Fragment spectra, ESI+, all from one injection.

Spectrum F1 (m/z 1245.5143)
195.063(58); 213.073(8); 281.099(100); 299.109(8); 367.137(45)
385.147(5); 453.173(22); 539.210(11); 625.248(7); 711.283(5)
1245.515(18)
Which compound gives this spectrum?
C56H86NaO29+; most likely C56H86O29 as [M+Na]+. No structure assigned. Observed at 671 s.
Chance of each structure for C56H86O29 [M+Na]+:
CC(O)CC(=O)OC(C)CC(=O)OC(C)CC(=O)OC(C)CC(=O)OC(C)CC(=O)OC(C)CC(=O)OC(C)CC(=O)OC(C)CC(=O)OC(C)CC(=O)OC(C)CC(=O)OC(C)CC(=O)OC(C)CC(=O)OC(C)CC(=O)OC(C)CC(=O)O (in silico) 0.22
not listed 0.78

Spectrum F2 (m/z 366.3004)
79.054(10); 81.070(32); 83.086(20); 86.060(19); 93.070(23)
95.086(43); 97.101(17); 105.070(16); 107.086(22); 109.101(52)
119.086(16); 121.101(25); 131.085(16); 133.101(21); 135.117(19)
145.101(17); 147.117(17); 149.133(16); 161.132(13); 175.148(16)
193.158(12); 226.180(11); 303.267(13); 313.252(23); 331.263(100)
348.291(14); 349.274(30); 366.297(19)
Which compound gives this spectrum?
Composition C22H40NO3+; not identified further. Observed at 670 s.

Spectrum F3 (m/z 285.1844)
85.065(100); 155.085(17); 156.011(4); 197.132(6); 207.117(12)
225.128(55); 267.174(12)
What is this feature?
Composition C19H25O2+; not identified further. Observed at 668 s.

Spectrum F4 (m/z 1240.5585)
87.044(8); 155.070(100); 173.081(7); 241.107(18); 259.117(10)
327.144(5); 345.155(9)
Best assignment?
C56H90NO29+; most likely C56H86O29 as [M+NH4]+. No structure assigned. Likely class: Carboxylic acids and derivatives. Observed at 671 s.
Chance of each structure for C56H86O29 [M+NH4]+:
CC(O)CC(=O)OC(C)CC(=O)OC(C)CC(=O)OC(C)CC(=O)OC(C)CC(=O)OC(C)CC(=O)OC(C)CC(=O)OC(C)CC(=O)OC(C)CC(=O)OC(C)CC(=O)OC(C)CC(=O)OC(C)CC(=O)OC(C)CC(=O)OC(C)CC(=O)O (in silico) 0.21
not listed 0.79

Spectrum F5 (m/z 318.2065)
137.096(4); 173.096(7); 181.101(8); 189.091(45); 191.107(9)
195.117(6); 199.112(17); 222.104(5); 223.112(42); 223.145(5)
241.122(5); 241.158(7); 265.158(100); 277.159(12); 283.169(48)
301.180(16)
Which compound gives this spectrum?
C19H28NO3+; most likely C19H24O3 as [M+NH4]+. No structure assigned. Observed at 669 s.
